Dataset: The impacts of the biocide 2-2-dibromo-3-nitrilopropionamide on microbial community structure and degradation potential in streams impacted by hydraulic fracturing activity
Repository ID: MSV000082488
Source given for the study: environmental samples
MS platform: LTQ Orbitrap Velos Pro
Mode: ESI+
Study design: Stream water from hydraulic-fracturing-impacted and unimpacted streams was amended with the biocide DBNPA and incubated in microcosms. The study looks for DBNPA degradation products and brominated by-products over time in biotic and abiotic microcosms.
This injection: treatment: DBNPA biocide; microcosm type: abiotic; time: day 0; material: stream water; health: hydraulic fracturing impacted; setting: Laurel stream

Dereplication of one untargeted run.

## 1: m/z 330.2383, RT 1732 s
244.202 85 C12H26N3O2+ (loss of C4H6O2)
312.228 100 C16H30N3O3+ (loss of H2O)
313.212 22 C16H29N2O4+ (loss of NH3)
Interpretation: Composition C16H32N3O4+; not identified further. Confidence 0.99.

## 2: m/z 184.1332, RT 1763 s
74.096 3
85.065 8 C5H9O+ (loss of C5H9NO)
110.060 3
138.128 17 C9H16N+ (loss of CH2O2)
156.138 100 C9H18NO+ (loss of CO)
166.123 41 C10H16NO+ (loss of H2O)
184.133 3 C10H18NO2+ (precursor)
Interpretation: Likely formula C10H17NO2 ([M+H]+, ion C10H18NO2+). Confidence 0.76.

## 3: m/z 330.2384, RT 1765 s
244.202 84 C12H26N3O2+ (loss of C4H6O2)
255.170 3
312.228 100 C16H30N3O3+ (loss of H2O)
313.176 5
313.212 22 C16H29N2O4+ (loss of NH3)
Interpretation: Composition C16H32N3O4+; not identified further. Confidence 0.99.

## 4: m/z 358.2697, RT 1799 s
114.091 22 C6H12NO+
206.118 3
209.165 85 C12H21N2O+ (loss of C6H15NO3)
210.149 5 C12H20NO2+ (loss of C6H16N2O2)
213.196 3
224.128 8
227.175 45 C12H23N2O2+ (loss of C6H13NO2)
241.155 7 C12H21N2O3+ (loss of C6H15NO)
242.139 24 C12H20NO4+ (loss of C6H16N2)
258.181 5 C12H24N3O3+ (loss of C6H12O)
322.249 59 C18H32N3O2+ (loss of 2 H2O)
340.184 4
340.259 100 C18H34N3O3+ (loss of H2O)
358.270 97 C18H36N3O4+ (precursor)
Interpretation: Likely formula C18H35N3O4 ([M+H]+, ion C18H36N3O4+). Likely class: Fatty Acyls. Confidence 0.95.
Possible structures for C18H35N3O4 [M+H]+ (probability): 6-[6-(6-aminohexanoylamino)hexanoylamino]hexanoic acid, NCCCCCC(=O)NCCCCCC(=O)NCCCCCC(=O)O, p=7%; NCCCCCCNC(=O)CCCCC(=O)NCCCCCC(=O)O (in silico), p=3%; not listed, p=90%

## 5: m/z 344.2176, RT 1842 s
217.155 2
241.155 4
244.202 12 C12H26N3O2+ (loss of C4H4O3)
308.197 2
309.181 25 C16H25N2O4+ (loss of H2O + NH3)
326.207 100 C16H28N3O4+ (loss of H2O)
326.245 4
327.191 49 C16H27N2O5+ (loss of NH3)
344.218 6 C16H30N3O5+ (precursor)
Interpretation: Likely formula C16H29N3O5 ([M+H]+, ion C16H30N3O5+). Confidence 0.89.

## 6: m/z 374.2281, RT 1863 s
231.170 3
293.186 5 C16H25N2O3+ (loss of CH7NO3)
311.197 13 C16H27N2O4+ (loss of CH5NO2)
338.207 4
339.191 24 C17H27N2O5+ (loss of H2O + NH3)
356.218 100 C17H30N3O5+ (loss of H2O)
357.202 10 C17H29N2O6+ (loss of NH3)
Interpretation: Likely formula C17H31N3O6 ([M+H]+, ion C17H32N3O6+). Confidence 0.94.

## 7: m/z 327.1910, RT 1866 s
182.118 27 C10H16NO2+ (loss of C6H11NO3)
195.149 3
196.133 2
199.144 4 C10H19N2O2+ (loss of C6H8O3)
200.128 6 C10H18NO3+ (loss of C6H9NO2)
227.175 3
308.197 5
308.233 4
309.181 100 C16H25N2O4+ (loss of H2O)
309.216 5
310.184 12
Interpretation: Best formula C16H26N2O5 as [M+H]+; not identified further.

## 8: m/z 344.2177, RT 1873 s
114.091 5 C6H12NO+
196.133 5 C11H18NO2+ (loss of C5H12N2O3)
214.144 26 C11H20NO3+ (loss of C5H10N2O2)
224.128 4
241.155 42 C12H21N2O3+ (loss of C4H9NO2)
244.202 9 C12H26N3O2+ (loss of C4H4O3)
309.181 22 C16H25N2O4+ (loss of H2O + NH3)
309.217 3
326.207 100 C16H28N3O4+ (loss of H2O)
326.244 8
327.191 49 C16H27N2O5+ (loss of NH3)
327.228 15
Interpretation: Likely formula C16H29N3O5 ([M+H]+, ion C16H30N3O5+). Confidence 0.89.

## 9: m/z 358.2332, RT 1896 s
114.091 16 C6H12NO+
131.118 2
206.118 3
209.165 3
210.113 2
224.128 12 C12H18NO3+ (loss of C5H14N2O2)
228.123 14 C11H18NO4+ (loss of C6H14N2O)
241.155 100 C12H21N2O3+ (loss of C5H11NO2)
242.139 9 C12H20NO4+ (loss of C5H12N2O)
322.249 2
340.223 17 C17H30N3O4+ (loss of H2O)
340.260 4
341.207 3
358.234 11 C17H32N3O5+ (precursor)
Interpretation: Likely formula C17H31N3O5 ([M+H]+, ion C17H32N3O5+). Confidence 0.94.

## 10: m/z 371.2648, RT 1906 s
209.165 3
227.176 7 C12H23N2O2+ (loss of C6H12N2O2)
244.202 15 C12H26N3O2+ (loss of C6H9NO2)
255.170 3
336.228 11 C18H30N3O3+ (loss of H2O + NH3)
337.212 40
353.255 6 C18H33N4O3+ (loss of H2O)
354.239 100 C18H32N3O4+ (loss of NH3)
355.242 7
Interpretation: Likely formula C18H34N4O4 ([M+H]+, ion C18H35N4O4+). Confidence 0.88.
Possible structures for C18H34N4O4 [M+H]+ (probability): N'-[6-[(6-amino-6-oxohexanoyl)amino]hexyl]hexanediamide, NC(=O)CCCCC(=O)NCCCCCCNC(=O)CCCCC(N)=O, p=31%; not listed, p=69%

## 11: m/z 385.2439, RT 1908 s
111.044 4
128.071 22 C6H10NO2+
145.097 6 C6H13N2O2+
224.128 7 C12H18NO3+ (loss of C6H15N3O2)
240.171 7 C12H22N3O2+ (loss of C6H11NO3)
241.155 67 C12H21N2O3+ (loss of C6H12N2O2)
242.139 2
258.181 100 C12H24N3O3+ (loss of C6H9NO2)
350.207 18 C18H28N3O4+ (loss of H2O + NH3)
367.234 21 C18H31N4O4+ (loss of H2O)
368.077 4
368.218 77 C18H30N3O5+ (loss of NH3)
385.245 15 C18H33N4O5+ (precursor)
Interpretation: Likely formula C18H32N4O5 ([M+H]+, ion C18H33N4O5+). Confidence 0.90.

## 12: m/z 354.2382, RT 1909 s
209.165 9 C12H21N2O+ (loss of C6H11NO3)
210.149 28 C12H20NO2+ (loss of C6H12N2O2)
226.191 2
227.175 9 C12H23N2O2+ (loss of C6H9NO2)
228.159 6 C12H22NO3+ (loss of C6H10N2O)
336.228 45 C18H30N3O3+ (loss of H2O)
337.212 100 C18H29N2O4+ (loss of NH3)
354.239 45 C18H32N3O4+ (precursor)
Interpretation: Composition C18H32N3O4+; not identified further. Confidence 1.00.

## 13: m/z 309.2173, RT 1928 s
111.044 6 C6H7O2+ (loss of C11H22N2O)
112.076 4 C6H10NO+ (loss of C11H19NO2)
128.071 8 C6H10NO2+ (loss of C11H19NO)
140.071 4 C7H10NO2+ (loss of C10H19NO)
181.133 6 C10H17N2O+ (loss of C7H12O2)
182.118 12 C10H16NO2+ (loss of C7H13NO)
182.154 57 C11H20NO+ (loss of C6H9NO2)
207.149 5 C12H19N2O+ (loss of C5H10O2)
209.165 4 C12H21N2O+ (loss of C5H8O2)
210.149 51 C12H20NO2+ (loss of C5H9NO)
227.175 5 C12H23N2O2+ (loss of C5H6O)
291.207 4 C17H27N2O2+ (loss of H2O)
292.054 4
309.217 100 C17H29N2O3+ (precursor)
Interpretation: Likely formula C17H28N2O3 ([M+H]+, ion C17H29N2O3+). Confidence 0.80.

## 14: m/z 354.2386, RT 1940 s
209.165 9 C12H21N2O+ (loss of C6H11NO3)
210.149 25 C12H20NO2+ (loss of C6H12N2O2)
226.191 3
227.175 8 C12H23N2O2+ (loss of C6H9NO2)
228.160 6 C12H22NO3+ (loss of C6H10N2O)
336.228 46 C18H30N3O3+ (loss of H2O)
337.212 100 C18H29N2O4+ (loss of NH3)
354.239 6 C18H32N3O4+ (precursor)
Interpretation: Composition C18H32N3O4+; not identified further. Confidence 1.00.

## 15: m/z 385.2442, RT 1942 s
128.071 10 C6H10NO2+
222.160 6 C12H20N3O+ (loss of C6H13NO4)
240.171 28 C12H22N3O2+ (loss of C6H11NO3)
241.155 39 C12H21N2O3+ (loss of C6H12N2O2)
256.202 7 C13H26N3O2+ (loss of C5H7NO3)
257.206 14
258.181 60 C12H24N3O3+ (loss of C6H9NO2)
258.208 5
350.207 41 C18H28N3O4+ (loss of H2O + NH3)
355.242 11
356.245 8
367.234 70 C18H31N4O4+ (loss of H2O)
368.078 5
368.218 100 C18H30N3O5+ (loss of NH3)
Interpretation: Likely formula C18H32N4O5 ([M+H]+, ion C18H33N4O5+). Confidence 0.91.

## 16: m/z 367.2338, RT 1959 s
209.165 18 C12H21N2O+ (loss of C6H10N2O3)
223.144 4
240.171 7 C12H22N3O2+ (loss of C6H9NO2)
332.197 22 C18H26N3O3+ (loss of H2O + NH3)
350.207 100 C18H28N3O4+ (loss of NH3)
367.234 8 C18H31N4O4+ (precursor)
Interpretation: Composition C18H31N4O4+; not identified further. Confidence 0.99.

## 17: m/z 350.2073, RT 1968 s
190.086 6 C11H12NO2+ (loss of C7H16N2O2)
209.165 47 C12H21N2O+ (loss of C6H7NO3)
223.144 37 C12H19N2O2+ (loss of C6H9NO2)
234.076 2
304.024 2
305.222 4
314.186 3
315.170 3
322.035 27
332.197 100 C18H26N3O3+ (loss of H2O)
333.181 5 C18H25N2O4+ (loss of NH3)
350.207 16 C18H28N3O4+ (precursor)
Interpretation: Ion formula probably C18H28N3O4+. Confidence 0.69.

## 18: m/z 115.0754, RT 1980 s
55.054 100 C4H7+ (loss of C2H4O2)
73.065 75 C4H9O+ (loss of C2H2O)
75.933 2
83.049 28 C5H7O+ (loss of CH4O)
85.039 2
87.044 6 C4H7O2+ (loss of C2H4)
97.065 5 C6H9O+ (loss of H2O)
Interpretation: Composition C6H11O2+; not identified further. Confidence 1.00.

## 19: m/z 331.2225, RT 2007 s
100.076 11 C5H10NO+
192.102 2
195.149 4
196.133 19 C11H18NO2+ (loss of C5H13NO3)
210.113 3
214.144 100 C11H20NO3+ (loss of C5H11NO2)
228.123 25 C11H18NO4+ (loss of C5H13NO)
295.202 5 C16H27N2O3+ (loss of 2 H2O)
313.212 59 C16H29N2O4+ (loss of H2O)
331.223 23 C16H31N2O5+ (precursor)
Interpretation: Level 4: C16H30N2O5 | [M+H]+.

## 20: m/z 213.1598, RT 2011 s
111.044 3
128.071 44 C6H10NO2+ (loss of C5H11N)
195.085 7
196.133 100 C11H18NO2+ (loss of NH3)
204.091 13
Interpretation: Composition C11H21N2O2+; not identified further. Confidence 0.99.

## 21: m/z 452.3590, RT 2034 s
209.165 58 C12H21N2O+
210.149 5 C12H20NO2+
226.191 5 C12H24N3O+
227.175 3 C12H23N2O2+
228.159 2
326.280 13 C18H36N3O2+ (loss of C6H10N2O)
336.228 8 C18H30N3O3+ (loss of C6H16N2)
343.307 2
433.318 5
434.349 8 C24H44N5O2+ (loss of H2O)
435.333 10 C24H43N4O3+ (loss of NH3)
452.359 100 C24H46N5O3+ (precursor)
Interpretation: Likely formula C24H45N5O3 ([M+H]+, ion C24H46N5O3+). Confidence 0.74.

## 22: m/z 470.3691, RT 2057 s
209.165 12 C12H21N2O+
210.149 8 C12H20NO2+
226.191 4 C12H24N3O+
227.175 4 C12H23N2O2+
244.202 12 C12H26N3O2+
336.228 10 C20H32O4+•
337.212 10
343.307 19 C18H39N4O2+ (loss of C6H9NO2)
354.239 6 C18H32N3O4+ (loss of C6H16N2)
417.322 2
435.333 21 C24H43N4O3+ (loss of H2O + NH3)
452.360 19 C24H46N5O3+ (loss of H2O)
453.344 56 C24H45N4O4+ (loss of NH3)
470.370 100 C24H48N5O4+ (precursor)
Interpretation: Likely formula C24H47N5O4 ([M+H]+, ion C24H48N5O4+). Confidence 0.88.

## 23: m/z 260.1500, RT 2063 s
114.091 31 C6H12NO+ (loss of C6H10O4)
224.128 7 C12H18NO3+ (loss of 2 H2O)
242.139 100 C12H20NO4+ (loss of H2O)
243.142 15
Interpretation: Likely formula C12H21NO5 ([M+H]+, ion C12H22NO5+). Likely class: Fatty Acyls. Confidence 0.96.

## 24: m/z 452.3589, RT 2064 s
209.165 91 C12H21N2O+
210.149 4 C12H20NO2+
226.191 5 C12H24N3O+
227.175 2
244.202 2
326.280 12 C18H36N3O2+ (loss of C6H10N2O)
336.228 8 C18H30N3O3+ (loss of C6H16N2)
434.349 6 C24H44N5O2+ (loss of H2O)
435.333 8 C24H43N4O3+ (loss of NH3)
452.359 100 C24H46N5O3+ (precursor)
Interpretation: Ion formula probably C24H46N5O3+. Confidence 0.85.

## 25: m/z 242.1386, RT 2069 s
114.091 79 C6H12NO+ (loss of C6H8O3)
115.075 3
128.071 3
180.138 3
196.133 4
198.149 6 C11H20NO2+ (loss of CO2)
206.118 21 C12H16NO2+ (loss of 2 H2O)
214.163 3
223.144 5
224.092 3
224.128 100 C12H18NO3+ (loss of H2O)
224.149 6
225.132 21
225.160 3
Interpretation: Likely formula C12H19NO4 ([M+H]+, ion C12H20NO4+). Confidence 0.87.

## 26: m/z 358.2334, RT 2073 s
196.133 6 C11H18NO2+ (loss of C6H14N2O3)
213.160 4
231.170 6 C11H23N2O3+ (loss of C6H9NO2)
244.202 7 C12H26N3O2+ (loss of C5H6O3)
322.213 3
323.196 99 C17H27N2O4+ (loss of H2O + NH3)
340.223 100 C17H30N3O4+ (loss of H2O)
341.207 58 C17H29N2O5+ (loss of NH3)
358.234 24 C17H32N3O5+ (precursor)
Interpretation: Likely formula C17H31N3O5 ([M+H]+, ion C17H32N3O5+). Confidence 0.87.

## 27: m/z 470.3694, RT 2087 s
209.165 14 C12H21N2O+
210.149 9 C12H20NO2+
226.192 4 C12H24N3O+
227.176 4 C12H23N2O2+
244.202 12 C12H26N3O2+
336.228 12 C20H32O4+•
337.212 11
343.307 20 C18H39N4O2+ (loss of C6H9NO2)
354.239 6 C18H32N3O4+ (loss of C6H16N2)
417.322 2 C24H41N4O2+ (loss of 2 H2O + NH3)
435.333 22 C24H43N4O3+ (loss of H2O + NH3)
452.360 19 C24H46N5O3+ (loss of H2O)
453.344 56 C24H45N4O4+ (loss of NH3)
470.370 100 C24H48N5O4+ (precursor)
Interpretation: Likely formula C24H47N5O4 ([M+H]+, ion C24H48N5O4+). Confidence 0.88.

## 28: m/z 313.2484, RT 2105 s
100.112 6 C6H14N+
168.175 18 C11H22N+ (loss of C6H11NO3)
185.201 26 C11H25N2+ (loss of C6H8O3)
209.165 26 C12H21N2O+ (loss of C5H12O2)
210.149 6 C12H20NO2+ (loss of C5H13NO)
223.066 2
227.175 9 C12H23N2O2+ (loss of C5H10O)
244.202 3
245.186 31 C12H25N2O3+ (loss of C5H8)
269.071 9
295.074 3
295.201 1
295.238 10 C17H31N2O2+ (loss of H2O)
313.249 100 C17H33N2O3+ (precursor)
Interpretation: Likely formula C17H32N2O3 ([M+H]+, ion C17H33N2O3+). Likely class: Fatty Acyls. Confidence 0.76.
Possible structures for C17H32N2O3 [M+H]+ (probability): O=C(O)CCCCC(=O)NCCCCCCNC1CCCC1 (in silico), p=10%; not listed, p=90%

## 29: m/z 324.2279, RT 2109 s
180.138 12 C11H18NO+ (loss of C6H12N2O2)
197.165 7 C11H21N2O+ (loss of C6H9NO2)
306.218 2
307.201 100 C17H27N2O3+ (loss of NH3)
324.228 24 C17H30N3O3+ (precursor)
Interpretation: Composition C17H30N3O3+; not identified further. Confidence 0.98.

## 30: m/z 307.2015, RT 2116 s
110.060 11 C6H8NO+ (loss of C11H19NO2)
180.138 100 C11H18NO+ (loss of C6H9NO2)
197.165 3
289.191 21 C17H25N2O2+ (loss of H2O)
307.202 27 C17H27N2O3+ (precursor)
Interpretation: Composition C17H27N2O3+; not identified further. Confidence 0.90.

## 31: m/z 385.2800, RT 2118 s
210.149 7 C12H20NO2+ (loss of C7H17N3O2)
227.176 10 C12H23N2O2+ (loss of C7H14N2O2)
241.191 6 C13H25N2O2+ (loss of C6H12N2O2)
244.202 22 C12H26N3O2+ (loss of C7H11NO2)
258.218 18 C13H28N3O2+ (loss of C6H9NO2)
336.228 4 C18H30N3O3+ (loss of CH7NO)
337.212 40
350.244 3
354.239 28 C18H32N3O4+ (loss of CH5N)
367.271 20 C19H35N4O3+ (loss of H2O)
368.077 4
368.254 100 C19H34N3O4+ (loss of NH3)
369.258 5
385.281 42 C19H37N4O4+ (precursor)
Interpretation: Likely formula C19H36N4O4 ([M+H]+, ion C19H37N4O4+). Likely class: Carboxylic acids and derivatives. Confidence 0.98.

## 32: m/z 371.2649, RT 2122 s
227.176 6 C12H23N2O2+ (loss of C6H12N2O2)
244.202 16 C12H26N3O2+ (loss of C6H9NO2)
336.228 12 C18H30N3O3+ (loss of H2O + NH3)
337.212 44
353.255 6 C18H33N4O3+ (loss of H2O)
354.239 100 C18H32N3O4+ (loss of NH3)
371.265 12 C18H35N4O4+ (precursor)
Interpretation: Composition C18H35N4O4+; not identified further. Confidence 0.99.

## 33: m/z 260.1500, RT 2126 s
114.091 27 C6H12NO+ (loss of C6H10O4)
115.095 2
224.128 6 C12H18NO3+ (loss of 2 H2O)
242.139 100 C12H20NO4+ (loss of H2O)
243.142 36
Interpretation: Likely formula C12H21NO5 ([M+H]+, ion C12H22NO5+). Likely class: Fatty Acyls. Confidence 0.96.
